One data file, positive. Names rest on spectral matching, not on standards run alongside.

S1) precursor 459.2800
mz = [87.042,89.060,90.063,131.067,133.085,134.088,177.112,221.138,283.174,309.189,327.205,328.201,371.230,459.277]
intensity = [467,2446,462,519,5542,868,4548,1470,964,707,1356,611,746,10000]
ion = ["","C4H9O2+","","","C6H13O3+","","C8H17O4+","C10H21O5+","C12H27O7+ loss of C8H16O4","C14H29O7+ loss of C6H14O4","","","","precursor"]
Result: Level 3: C20H42O11 | [M+H]+ | decaethylene glycol or isomer | O(CCOCCO)CCOCCOCCOCCOCCOCCOCCOCCO. Class: Organic oxygen compounds / Organooxygen compounds. Elutes at 160 s.

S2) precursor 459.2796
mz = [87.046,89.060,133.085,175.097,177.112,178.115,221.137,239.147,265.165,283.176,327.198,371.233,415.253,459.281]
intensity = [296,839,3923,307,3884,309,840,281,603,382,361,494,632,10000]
ion = ["","C4H9O2+ from *CCOCCO","C6H13O3+ from *CCOCCOCCO","C8H15O4+","C8H17O4+ from *CCOCCOCCOCCO","","C10H21O5+ from *CCOCCOCCOCCOCCO","C10H23O6+ from *OCCOCCOCCOCCOCCO","C12H25O6+ from *CCOCCOCCOCCOCCOCCO","C12H27O7+ from *OCCOCCOCCOCCOCCOCCO","C14H31O8+ from *OCCOCCOCCOCCOCCOCCOCCO","","C18H39O10+ loss of C2H4O","precursor"]
Result: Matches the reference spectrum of decaethylene glycol. Formula C20H42O11, ion [M+H]+, structure OCCOCCOCCOCCOCCOCCOCCOCCOCCOCCO. Compound class: Organooxygen compounds. Elutes at 162 s.

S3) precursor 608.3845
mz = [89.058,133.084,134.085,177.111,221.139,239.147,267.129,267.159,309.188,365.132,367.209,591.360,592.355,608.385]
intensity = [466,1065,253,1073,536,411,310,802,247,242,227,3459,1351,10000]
ion = ["","","","C8H17O4+","C10H21O5+","C10H23O6+","","C15H23O4+","","","","C26H55O14+ loss of NH3","C25H54NO14+ loss of CH4","precursor"]
Result: Composition C26H58NO14+; not identified further. Likely class: Organooxygen compounds. Elutes at 176 s.

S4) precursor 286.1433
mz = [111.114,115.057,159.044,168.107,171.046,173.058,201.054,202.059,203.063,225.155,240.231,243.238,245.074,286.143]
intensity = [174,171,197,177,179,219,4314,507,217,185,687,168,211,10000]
ion = ["","","C10H7O2+ loss of C7H13NO","","","C11H9O2+ loss of C6H11NO","C12H9O3+ loss of C5H11N","","","","","","","precursor"]
Result: Composition C17H20NO3+; not identified further. Likely class: Benzodioxoles. Elutes at 300 s.

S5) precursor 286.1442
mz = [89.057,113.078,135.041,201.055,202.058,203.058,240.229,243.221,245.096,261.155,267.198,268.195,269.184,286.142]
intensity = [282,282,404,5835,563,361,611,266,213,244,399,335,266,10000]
ion = ["","","","C12H9O3+ loss of C5H11N","","","","","","","","","","precursor"]
Result: Composition C17H20NO3+; not identified further. Likely class: Benzodioxoles. Elutes at 302 s.

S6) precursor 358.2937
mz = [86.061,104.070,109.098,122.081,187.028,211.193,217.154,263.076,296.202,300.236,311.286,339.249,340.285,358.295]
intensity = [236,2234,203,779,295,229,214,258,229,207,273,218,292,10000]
ion = ["C4H8NO+","C4H10NO2+","","C4H12NO3+","","","","","","","","","C20H38NO3+ loss of H2O","precursor"]
Result: Composition C20H40NO4+; not identified further. Elutes at 336 s.

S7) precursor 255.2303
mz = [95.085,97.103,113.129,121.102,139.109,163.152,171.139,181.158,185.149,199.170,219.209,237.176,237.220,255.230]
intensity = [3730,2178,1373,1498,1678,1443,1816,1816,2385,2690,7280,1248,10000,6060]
ion = ["C7H11+ loss of C9H20O2","","","C9H13+ loss of C7H18O2","","","","C12H21O+ loss of C4H10O","","C12H23O2+ loss of C4H8","C16H27+ loss of 2 H2O","","C16H29O+ loss of H2O","precursor"]
Result: Composition C16H31O2+; not identified further. Elutes at 348 s.

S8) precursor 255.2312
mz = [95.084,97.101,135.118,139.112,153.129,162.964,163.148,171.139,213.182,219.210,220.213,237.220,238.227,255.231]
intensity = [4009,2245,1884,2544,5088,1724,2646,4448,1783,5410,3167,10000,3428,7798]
ion = ["C7H11+ loss of C9H20O2","C7H13+ loss of C9H18O2","","C9H15O+ loss of C7H16O","","","","C10H19O2+ loss of C6H12","","C16H27+ loss of 2 H2O","","C16H29O+ loss of H2O","","precursor"]
Result: Composition C16H31O2+; not identified further. Elutes at 352 s.

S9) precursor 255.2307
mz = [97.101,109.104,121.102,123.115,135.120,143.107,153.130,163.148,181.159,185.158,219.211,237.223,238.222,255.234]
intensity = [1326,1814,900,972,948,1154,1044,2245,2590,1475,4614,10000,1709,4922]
ion = ["C7H13+ loss of C9H18O2","","C9H13+ loss of C7H18O2","","","C8H15O2+ loss of C8H16","","","C12H21O+ loss of C4H10O","","C16H27+ loss of 2 H2O","C16H29O+ loss of H2O","","precursor"]
Result: Composition C16H31O2+; not identified further. Elutes at 365 s.

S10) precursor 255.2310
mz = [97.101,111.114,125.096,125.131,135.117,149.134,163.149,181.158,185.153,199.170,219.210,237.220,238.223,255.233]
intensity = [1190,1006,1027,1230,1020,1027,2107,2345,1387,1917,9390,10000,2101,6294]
ion = ["C7H13+ loss of C9H18O2","","C8H13O+ loss of C8H18O","C9H17+ loss of C7H14O2","C10H15+ loss of C6H16O2","","","C12H21O+ loss of C4H10O","C11H21O2+ loss of C5H10","C12H23O2+ loss of C4H8","C16H27+ loss of 2 H2O","C16H29O+ loss of H2O","","precursor"]
Result: Composition C16H31O2+; not identified further. Elutes at 366 s.

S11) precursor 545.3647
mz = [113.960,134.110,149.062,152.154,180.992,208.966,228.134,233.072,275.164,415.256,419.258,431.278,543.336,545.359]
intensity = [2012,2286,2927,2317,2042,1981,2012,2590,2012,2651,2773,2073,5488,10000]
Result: Not annotated. Elutes at 384 s.

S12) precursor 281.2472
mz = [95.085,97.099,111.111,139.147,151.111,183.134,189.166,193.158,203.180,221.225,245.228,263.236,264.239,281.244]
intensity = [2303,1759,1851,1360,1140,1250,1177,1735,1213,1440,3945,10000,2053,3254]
ion = ["C7H11+ loss of C11H22O2","","","C10H19+ loss of C8H14O2","C10H15O+ loss of C8H18O","","","C13H21O+ loss of C5H12O","C15H23+ loss of C3H10O2","C16H29+ loss of C2H4O2","","C18H31O+ loss of H2O","","precursor"]
Result: Composition C18H33O2+; not identified further. Elutes at 444 s.

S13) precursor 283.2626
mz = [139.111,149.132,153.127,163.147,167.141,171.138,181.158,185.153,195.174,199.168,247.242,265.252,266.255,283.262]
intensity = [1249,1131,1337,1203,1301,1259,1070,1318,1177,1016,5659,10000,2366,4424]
ion = ["C9H15O+ loss of C9H20O","C11H17+ loss of C7H18O2","C10H17O+ loss of C8H18O","","C11H19O+ loss of C7H16O","C10H19O2+ loss of C8H16","C12H21O+ loss of C6H14O","C11H21O2+ loss of C7H14","C13H23O+ loss of C5H12O","C12H23O2+ loss of C6H12","C18H31+ loss of 2 H2O","C18H33O+ loss of H2O","","precursor"]
Result: Composition C18H35O2+; not identified further. Elutes at 469 s.

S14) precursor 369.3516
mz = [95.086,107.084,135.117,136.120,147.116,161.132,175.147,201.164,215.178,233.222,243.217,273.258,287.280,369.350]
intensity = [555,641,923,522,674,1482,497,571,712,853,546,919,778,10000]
ion = ["C7H11+","C8H11+","C10H15+","","C11H15+","C12H17+","C13H19+ loss of C14H26","C15H21+ loss of C12H24","C16H23+ loss of C11H22","","","C20H33+ loss of C7H12","","precursor"]
Result: Composition C27H45+; not identified further. Elutes at 579 s.

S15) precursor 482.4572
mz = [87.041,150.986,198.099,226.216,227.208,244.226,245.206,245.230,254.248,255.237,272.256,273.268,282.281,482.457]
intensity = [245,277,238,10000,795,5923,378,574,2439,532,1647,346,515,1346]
ion = ["","","","C14H28NO+","","C14H30NO2+","","","C16H32NO+","","C16H34NO2+","","","precursor"]
Result: C30H60NO3+; most likely C30H59NO3 as [M+H]+. No structure assigned. Likely class: Fatty Acyls. Elutes at 584 s.
Ranked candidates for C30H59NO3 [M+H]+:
- CCCCCCCCCCCCCCCC(=O)OCCNC(=O)CCCCCCCCCCC (in silico): 16%
- something else: 84%

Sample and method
Organism or sample type: Homo sapiens
Mass spectrometer: maXis
Preparation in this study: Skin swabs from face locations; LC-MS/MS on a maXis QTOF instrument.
Time: end of washout, week 4
Material: facial skin swab
Treatment: no cleanser (washout, water only)
Title: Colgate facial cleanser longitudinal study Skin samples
Keywords: Facial cleanser, skin, temporal
Repository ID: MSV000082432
